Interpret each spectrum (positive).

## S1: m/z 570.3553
  184.0728 (100%) (C5H15NO4P+)
  570.3563 (24%) (C30H53NO7P+ precursor)
  104.1065 (13%) (C5H14NO+)
  185.0776 (5%)
  552.3435 (5%) (C30H51NO6P+ (H2O lost))
  124.9993 (5%) (C2H6O4P+)
-> Level 3: LPC 22:5 | C30H52NO7P | [M+H]+. Eluted at 7.0 min.

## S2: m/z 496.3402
  184.0731 (100%) (C5H15NO4P+)
  104.1072 (21%) (C5H14NO+)
  496.3402 (20%) (C24H51NO7P+ precursor)
  124.9997 (7%) (C2H6O4P+)
  185.0762 (6%)
  313.2738 (5%) (C19H37O3+ (C5H14NO4P lost))
  478.3282 (4%) (C24H49NO6P+ (H2O lost))
  86.0974 (4%) (C5H12N+)
-> [M+H]+ of LPC 16:0, C24H50NO7P (rule-based lipid annotation). Eluted at 7.0 min.

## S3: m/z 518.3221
  459.2480 (100%) (C21H41NaO7P+ (C3H9N lost))
  104.1073 (38%) (C5H14NO+)
  460.2520 (27%)
  184.0727 (21%)
  313.2759 (20%) (C22H35N+•)
  146.9826 (14%) (C2H5NaO4P+)
  518.3211 (14%) (C24H50NNaO7P+ precursor)
  478.3279 (6%)
  314.2779 (4%)
  86.0970 (4%) (C5H12N+)
-> Level 3: C24H50NO7P | [M+Na]+ | LPC 16:0 or isomer. Eluted at 7.0 min.

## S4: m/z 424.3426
  424.3427 (100%) (C25H46NO4+ precursor)
  85.0291 (53%) (C4H5O2+)
  144.1014 (16%) (C7H14NO2+)
  263.2366 (3%) (C18H31O+ (C7H15NO3 lost))
  83.0857 (3%) (C6H11+)
  245.2237 (3%)
  109.1000 (3%)
  135.1160 (3%) (C10H15+)
  133.1019 (2%) (C10H13+)
  86.0316 (2%)
-> Fragments are those of a acylcarnitine. Mass fits CAR 18:2, C25H45NO4, as [M+H]+. The chain is known only by its carbons and double bonds. Eluted at 7.1 min.

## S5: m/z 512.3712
  258.1093 (100%) (C8H21NO6P+)
  104.1068 (60%) (C5H14NO+)
  480.3450 (57%) (C24H51NO6P+ (CH4O lost))
  184.0725 (41%) (C5H15NO4P+)
  481.3456 (20%)
  124.9995 (17%) (C2H6O4P+)
  240.0994 (11%) (C8H19NO5P+)
  259.1130 (11%)
  181.0253 (8%) (C5H10O5P+)
  86.0973 (7%) (C5H12N+)
-> Ion C25H55NO7P+, likely [M+H]+ of C25H54NO7P; structure open. Estimated probability 0.99. Eluted at 7.1 min.
Ranked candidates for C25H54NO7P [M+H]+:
1-O-(2-methoxyhexadecyl)-glycerol-3-phosphocholine, CCCCCCCCCCCCCCC(COCC(O)COP(=O)([O-])OCC[N+](C)(C)C)OC, p=0.23
CCCCCCCCCCCCCCCC(OC)OCC(O)COP(=O)([O-])OCC[N+](C)(C)C (in silico), p=0.13
something else, p=0.64

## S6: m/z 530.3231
  389.3069 (100%) (C25H41O3+ (C2H8NO4P lost))
  390.3094 (34%)
  387.2877 (13%) (C25H39O3+ (C2H10NO4P lost))
  475.2789 (11%)
  391.3072 (6%)
  389.2233 (6%)
  121.0969 (5%)
  147.1174 (5%) (C11H15+)
  358.3069 (5%)
-> Level 3: LPE 22:4 | C27H48NO7P | [M+H]+. Eluted at 7.2 min.

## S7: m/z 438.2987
  266.2840 (100%) (C18H36N+ (C3H9O6P lost))
  267.2867 (21%)
  284.2944 (20%) (C18H38NO+ (C3H7O5P lost))
  438.2979 (9%) (C21H45NO6P+ precursor)
  155.0104 (7%) (C3H8O5P+)
  364.2617 (6%) (C18H39NO4P+ (C3H6O2 lost))
  285.2977 (4%)
-> LPE O-16:1, C21H44NO6P, [M+H]+ (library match). Eluted at 7.2 min.

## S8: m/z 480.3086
  184.0731 (100%) (C5H15NO4P+)
  104.1073 (86%) (C5H14NO+)
  124.9999 (29%) (C2H6O4P+)
  339.2900 (21%) (C21H39O3+ (C2H8NO4P lost))
  86.0974 (9%) (C5H12N+)
  181.0249 (5%)
  240.0985 (5%) (C8H19NO5P+)
  185.0769 (4%)
  166.0606 (4%)
-> Ion formula C23H47NO7P+; adduct and structure open. Estimated probability 1.00. Eluted at 7.2 min.

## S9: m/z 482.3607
  184.0732 (100%) (C5H15NO4P+)
  480.3453 (99%)
  104.1071 (65%) (C5H14NO+)
  124.9996 (38%) (C2H6O4P+)
  482.3597 (26%) (C24H53NO6P+ precursor)
  240.0991 (26%) (C8H19NO5P+)
  181.0255 (25%) (C5H10O5P+)
  86.0967 (15%)
  185.0767 (6%)
-> Tentative: LPC O-16:0 (C24H52NO6P, [M+H]+). The spectrum gives chain length, not branching or attachment site. Eluted at 7.2 min.

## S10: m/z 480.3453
  184.0729 (100%) (C5H15NO4P+)
  480.3449 (93%) (C24H51NO6P+ precursor)
  104.1071 (57%) (C5H14NO+)
  124.9995 (49%) (C2H6O4P+)
  181.0255 (29%) (C5H10O5P+)
  240.0992 (28%) (C8H19NO5P+)
  86.0970 (18%) (C5H12N+)
  185.0759 (6%)
  166.0619 (5%) (C5H13NO3P+)
-> Ion formula C24H51NO6P+; adduct and structure open. Estimated probability 1.00. Eluted at 7.2 min.

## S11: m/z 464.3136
  292.2995 (100%) (C20H38N+ (C3H9O6P lost))
  310.3104 (27%) (C20H40NO+ (C3H7O5P lost))
  293.3018 (25%)
  464.3127 (10%) (C23H47NO6P+ precursor)
  155.0108 (9%) (C3H8O5P+)
  390.2770 (7%) (C20H41NO4P+ (C3H6O2 lost))
  311.3119 (4%)
  446.3014 (4%) (C23H45NO5P+ (H2O lost))
-> Ion C23H47NO6P+, likely [M+H]+ of C23H46NO6P; structure open. Estimated probability 0.99. Eluted at 7.3 min.
Ranked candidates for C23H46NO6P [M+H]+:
CCCCCC=CCC=CCCCCCCCCNCCOP(=O)(O)OCC(O)CO (in silico), p=0.14
something else, p=0.86

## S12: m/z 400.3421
  400.3416 (100%) (C23H46NO4+ precursor)
  85.0292 (81%) (C4H5O2+)
  341.2681 (21%) (C20H37O4+ (C3H9N lost))
  144.1020 (17%) (C7H14NO2+)
  239.2359 (6%) (C16H31O+ (C7H15NO3 lost))
  342.2704 (4%)
  86.0323 (4%)
-> Level 3: CAR 16:0 | C23H45NO4 | [M+H]+. Eluted at 7.4 min.

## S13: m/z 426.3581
  426.3585 (100%) (C25H48NO4+ precursor)
  85.0292 (63%) (C4H5O2+)
  144.1016 (15%) (C7H14NO2+)
  367.2845 (9%) (C22H39O4+ (C3H9N lost))
  265.2528 (5%) (C18H33O+ (C7H15NO3 lost))
  135.1169 (3%) (C10H15+)
  368.2869 (3%)
  247.2413 (3%) (C18H31+ (C7H17NO4 lost))
  86.0320 (3%)
  297.2040 (3%)
-> CAR 18:1, C25H47NO4, [M+H]+ (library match). The chain is known only by its carbons and double bonds. Eluted at 7.5 min.

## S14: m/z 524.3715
  184.0729 (100%) (C5H15NO4P+)
  524.3718 (24%) (C26H55NO7P+ precursor)
  104.1071 (21%) (C5H14NO+)
  185.0757 (6%)
  506.3617 (5%) (C26H53NO6P+ (H2O lost))
  124.9997 (4%) (C2H6O4P+)
  341.3059 (4%) (C21H41O3+ (C5H14NO4P lost))
-> Level 3: LPC 18:0 | C26H54NO7P | [M+H]+. Eluted at 7.7 min.

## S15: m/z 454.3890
  454.3886 (100%) (C27H52NO4+ precursor)
  85.0289 (59%) (C4H5O2+)
  144.1016 (10%) (C7H14NO2+)
  395.3140 (8%) (C24H43O4+ (C3H9N lost))
  293.2848 (4%) (C20H37O+ (C7H15NO3 lost))
-> acylcarnitine; CAR 20:1; C27H51NO4; [M+H]+. Eluted at 8.1 min.

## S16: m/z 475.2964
  251.0462 (100%) (C12H12O4P+)
  307.1084 (100%) (C16H20O4P+ (C12H24 lost))
  363.1721 (87%) (C20H28O4P+ (C8H16 lost))
  364.1773 (19%)
  308.1125 (15%)
  252.0492 (12%)
  419.2287 (7%)
  420.2481 (4%)
-> Ion C28H44O4P+, likely [M+H]+ of C28H43O4P; structure open. Estimated probability 0.90. Eluted at 8.4 min.
Ranked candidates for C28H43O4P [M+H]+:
bis(2,4-ditert-butylphenyl) hydrogen phosphate, CC(C)(C)c1ccc(OP(=O)(O)Oc2ccc(C(C)(C)C)cc2C(C)(C)C)c(C(C)(C)C)c1, p=0.30
bis(2,6-ditert-butylphenyl) hydrogen phosphate, CC(C)(C)c1cccc(C(C)(C)C)c1OP(=O)(O)Oc1c(C(C)(C)C)cccc1C(C)(C)C, p=0.07
CC(C)(C)CC(C)(C)c1ccc(OP(=O)(O)Oc2ccc(C(C)(C)CC(C)(C)C)cc2)cc1, p=0.04
bis(3,5-ditert-butylphenyl) hydrogen phosphate, CC(C)(C)c1cc(OP(=O)(O)Oc2cc(C(C)(C)C)cc(C(C)(C)C)c2)cc(C(C)(C)C)c1, p=0.03
something else, p=0.56

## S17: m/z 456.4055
  456.4050 (100%) (C27H54NO4+ precursor)
  85.0296 (48%)
  397.3303 (17%) (C24H45O4+ (C3H9N lost))
  144.1024 (10%) (C7H14NO2+)
  398.3364 (4%)
  295.2990 (3%) (C20H39O+ (C7H15NO3 lost))
  184.0740 (3%)
-> [M+H]+ of CAR 20:0, C27H53NO4 (rule-based lipid annotation). The spectrum gives chain length, not branching or attachment site. Eluted at 8.7 min.

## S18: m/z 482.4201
  482.4214 (100%) (C29H56NO4+ precursor)
  85.0291 (41%) (C4H5O2+)
  144.1015 (7%) (C7H14NO2+)
  423.3474 (6%) (C26H47O4+ (C3H9N lost))
  86.0339 (3%)
  311.2223 (3%) (C18H31O4+ (C11H25N lost))
  303.3065 (3%)
  424.3530 (3%)
  269.1771 (2%)
  325.2390 (2%) (C19H33O4+ (C10H23N lost))
-> Level 3: CAR 22:1 | C29H55NO4 | [M+H]+. Eluted at 8.8 min.

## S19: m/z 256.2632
  256.2642 (100%) (C16H34NO+ precursor)
  238.2528 (19%) (C16H32N+ (H2O lost))
  84.0809 (19%) (C5H10N+ (C11H24O lost))
  83.0866 (9%)
  70.0651 (6%) (C4H8N+ (C12H26O lost))
  97.0993 (5%)
  239.2577 (4%)
  98.0992 (4%)
  69.0694 (3%) (C5H9+ (C11H25NO lost))
  210.2167 (3%)
-> Ion C16H34NO+, likely [M+H]+ of C16H33NO; structure open. Estimated probability 0.99. Eluted at 9.2 min.

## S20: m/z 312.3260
  312.3258 (100%) (C20H42NO+ precursor)
  88.0764 (15%) (C4H10NO+)
  310.2973 (1%)
  149.0612 (1%)
  85.1025 (1%)
-> Ion formula C20H42NO+; adduct and structure open. Estimated probability 0.99. Eluted at 9.4 min.
Ranked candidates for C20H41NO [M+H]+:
4-hexadecylmorpholine, CCCCCCCCCCCCCCCCN1CCOCC1, p=0.14
something else, p=0.86

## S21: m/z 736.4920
  184.0725 (100%) (C5H15NO4P+)
  595.4703 (42%)
  596.4755 (17%)
  185.0755 (11%)
  135.1182 (8%)
  734.5676 (8%)
  149.1357 (6%)
  304.2711 (6%)
  592.5757 (6%)
  597.4774 (5%)
-> Ion formula C41H71NO8P+; adduct and structure open. Class: Glycerophospholipids. Estimated probability 1.00. Eluted at 9.7 min.

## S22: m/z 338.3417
  338.3412 (100%) (C22H44NO+ precursor)
  97.1013 (86%) (C7H13+)
  135.1165 (84%) (C10H15+)
  149.1320 (72%) (C11H17+ (C11H27NO lost))
  114.0909 (70%) (C6H12NO+)
  83.0866 (62%)
  109.1011 (59%) (C8H13+)
  121.1006 (59%) (C9H13+)
  95.0861 (52%) (C7H11+)
  303.3055 (52%) (C22H39+ (H2O + NH3 lost))
-> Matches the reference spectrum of FA 22:1 amide: C22H43NO, ion [M+H]+. Eluted at 9.8 min.

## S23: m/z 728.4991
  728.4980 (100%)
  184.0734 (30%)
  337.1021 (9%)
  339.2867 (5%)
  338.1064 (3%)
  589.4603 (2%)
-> No annotation. Eluted at 9.8 min.

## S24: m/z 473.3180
  361.1917 (100%) (C21H30O3P+ (C8H16 lost))
  305.1304 (44%) (C17H22O3P+ (C12H24 lost))
  362.1948 (27%)
  417.2550 (19%) (C25H38O3P+ (C4H8 lost))
  249.0672 (19%) (C13H14O3P+)
  306.1300 (10%)
  418.2596 (7%)
-> Ion C29H46O3P+, likely [M+H]+ of C29H45O3P; structure open. Estimated probability 0.94. Eluted at 9.8 min.
Ranked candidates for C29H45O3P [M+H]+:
CC(C)(C)c1ccc(OP(C)(=O)Oc2ccc(C(C)(C)C)cc2C(C)(C)C)c(C(C)(C)C)c1, p=0.25
bis(2,4-ditert-butylphenyl) methyl phosphite, COP(Oc1ccc(C(C)(C)C)cc1C(C)(C)C)Oc1ccc(C(C)(C)C)cc1C(C)(C)C, p=0.14
Cc1cc(C(C)(C)C)c(OP(O)Oc2ccc(C(C)(C)C)cc2C(C)(C)C)c(C(C)(C)C)c1, p=0.11
something else, p=0.50

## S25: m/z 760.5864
  184.0730 (100%) (C5H15NO4P+)
  757.5180 (23%)
  758.0195 (21%)
  758.5215 (10%)
  760.5871 (8%) (C42H83NO8P+ precursor)
  185.0763 (6%)
  621.4853 (5%) (C34H70O7P+ (C8H13NO lost))
-> PC 34:1, C42H82NO8P, [M+H]+; phosphatidylcholine by its class-specific fragments. Only the total of carbons and double bonds is known. Eluted at 10.0 min.

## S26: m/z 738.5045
  597.4879 (100%) (C39H65O4+ (C2H8NO4P lost))
  598.4916 (46%)
  599.4953 (11%)
  184.0733 (6%) (C5H15NO4P+)
  263.2378 (5%) (C18H31O+)
-> Ion formula C41H73NO8P+; adduct and structure open. Estimated probability 1.00. Eluted at 10.1 min.

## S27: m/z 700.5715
  264.2677 (100%) (C18H34N+)
  520.5090 (20%) (C34H66NO2+ (C6H12O6 lost))
  265.2715 (16%)
  184.0708 (15%)
  698.9529 (15%)
  282.2771 (14%)
  698.4487 (14%)
  682.5679 (12%)
  252.2684 (7%) (C17H34N+)
  521.5126 (6%)
-> Fragments are those of a hexosylceramide. Mass fits HexCer 18:1;O2/16:0, C40H77NO8, as [M+H]+. Eluted at 10.5 min.

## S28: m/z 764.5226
  623.5031 (100%) (C41H67O4+ (C2H8NO4P lost))
  624.5080 (50%)
  184.0736 (38%) (C5H15NO4P+)
  337.2730 (23%) (C21H37O3+)
  625.5149 (11%)
  338.2776 (7%)
  263.2357 (6%)
  330.2790 (5%) (C22H36NO+)
-> Ion formula C43H75NO8P+; adduct and structure open. Estimated probability 1.00. Eluted at 10.5 min.

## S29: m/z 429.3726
  165.0906 (100%) (C10H13O2+)
  429.3747 (21%) (C29H49O2+ precursor)
  177.0901 (19%) (C11H13O2+)
  163.1113 (18%) (C11H15O+)
  205.1218 (16%) (C13H17O2+)
  191.1064 (16%) (C12H15O2+)
  149.0962 (16%) (C10H13O+)
  166.0954 (11%)
  219.1388 (9%) (C14H19O2+)
  175.1127 (8%) (C12H15O+)
-> Ion formula C29H49O2+; adduct and structure open. Estimated probability 0.96. Eluted at 10.6 min.

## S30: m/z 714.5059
  573.4882 (100%) (C37H65O4+ (C2H8NO4P lost))
  574.4932 (43%)
  711.4267 (15%)
  712.4305 (7%)
  575.4895 (6%)
  263.2373 (5%) (C18H31O+)
  306.2781 (4%) (C20H36NO+)
-> [M+H]+ of PE 34:3, C39H72NO8P (rule-based lipid annotation). Eluted at 10.6 min.

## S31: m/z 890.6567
  264.2679 (100%) (C18H34N+)
  548.5401 (80%) (C36H70NO2+)
  549.5435 (31%)
  265.2718 (22%)
  282.2792 (17%) (C18H36NO+)
  872.6458 (16%) (C48H90NO12+ (H2O lost))
  530.5306 (16%) (C36H68NO+)
  873.6467 (9%)
  531.5362 (8%)
  252.2689 (7%) (C17H34N+)
-> Ion C48H92NO13+, likely [M+H]+ of C48H91NO13; structure open. Estimated probability 0.99. Eluted at 10.7 min.

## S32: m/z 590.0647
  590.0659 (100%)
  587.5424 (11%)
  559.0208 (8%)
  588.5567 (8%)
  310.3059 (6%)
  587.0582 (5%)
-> No confident match or formula. Eluted at 10.8 min.

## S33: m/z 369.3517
  147.1165 (100%) (C11H15+)
  161.1324 (64%) (C12H17+)
  369.3517 (44%) (C27H45+ precursor)
  135.1165 (39%) (C10H15+)
  109.1008 (35%) (C8H13+)
  133.1013 (29%) (C10H13+)
  175.1480 (26%) (C13H19+ (C14H26 lost))
  95.0863 (23%) (C7H11+)
  149.1325 (21%) (C11H17+)
  105.0702 (21%) (C8H9+)
-> Ion formula C27H45+; adduct and structure open. Estimated probability 1.00. Eluted at 11.1 min.

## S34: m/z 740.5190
  599.5032 (100%) (C39H67O4+ (C2H8NO4P lost))
  600.5071 (39%)
  701.4467 (12%)
  164.0087 (9%)
  601.5034 (8%)
  597.4852 (6%)
  737.4753 (6%)
  263.2443 (5%)
  95.0878 (5%)
  738.4750 (4%)
-> PE 36:4, C41H74NO8P, [M+H]+; phosphatidylethanolamine by its class-specific fragments. Eluted at 11.3 min.

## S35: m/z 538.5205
  264.2686 (100%) (C18H34N+)
  282.2792 (21%) (C18H36NO+)
  265.2717 (20%)
  236.2364 (17%) (C16H30N+)
  252.2696 (13%) (C17H34N+)
-> Head-group and chain ions give ceramide: Cer 18:1;O2/16:0, C34H67NO3, [M+H]+. Eluted at 11.4 min.

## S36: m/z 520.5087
  264.2685 (100%) (C18H34N+)
  265.2712 (32%)
  236.2366 (18%) (C16H30N+)
  252.2667 (17%)
  282.2807 (12%)
  254.2466 (7%)
  237.2421 (6%)
  518.3730 (5%)
  520.5124 (5%) (C34H66NO2+ precursor)
  253.2762 (4%)
-> Lipid: Cer 18:1;O2/16:0 (C34H67NO3, [M+H-H2O]+). Eluted at 11.4 min.

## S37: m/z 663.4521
  495.2658 (100%) (C30H40O4P+ (C12H24 lost))
  551.3267 (85%) (C34H48O4P+ (C8H16 lost))
  607.3925 (59%) (C38H56O4P+ (C4H8 lost))
  496.2701 (36%)
  552.3326 (36%)
  663.4553 (29%) (C42H64O4P+ precursor)
  439.2026 (29%) (C26H32O4P+)
  608.3929 (22%)
  440.2071 (10%)
  383.1417 (7%) (C22H24O4P+)
-> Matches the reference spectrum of Tris(2,4-di-tert-butylphenyl)phosphate. Formula C42H63O4P, ion [M+H]+, structure CC(C)(C)c1cc(C(C)(C)C)ccc1OP(=O)(Oc1ccc(C(C)(C)C)cc1C(C)(C)C)Oc1ccc(C(C)(C)C)cc1C(C)(C)C. Eluted at 11.8 min.

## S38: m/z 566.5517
  264.2689 (100%) (C18H34N+)
  265.2717 (23%)
  282.2780 (21%) (C18H36NO+)
  252.2675 (12%) (C17H34N+)
  236.2381 (8%) (C16H30N+)
  548.5405 (4%) (C36H70NO2+ (H2O lost))
-> Lipid: Cer 18:1;O2/18:0 (C36H71NO3, [M+H]+). Eluted at 12.1 min.

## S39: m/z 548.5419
  264.2684 (100%) (C18H34N+)
  265.2729 (23%)
  282.2785 (23%) (C18H36NO+)
  252.2666 (16%)
  236.2378 (14%) (C16H30N+)
  545.3697 (9%)
  548.5413 (6%) (C36H70NO2+ precursor)
  283.2811 (6%)
-> [M+H-H2O]+ of Cer 18:1;O2/18:0, C36H71NO3 (rule-based lipid annotation). Eluted at 12.1 min.

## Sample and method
Source given for the study: food metagenome
Acquired on: maXis
Run details: extract: ethanol-water; material: food; method: C18 reverse phase, positive ESI, maXis Impact HD
Data set: GFOP - Food - Plate1-26;28
Repository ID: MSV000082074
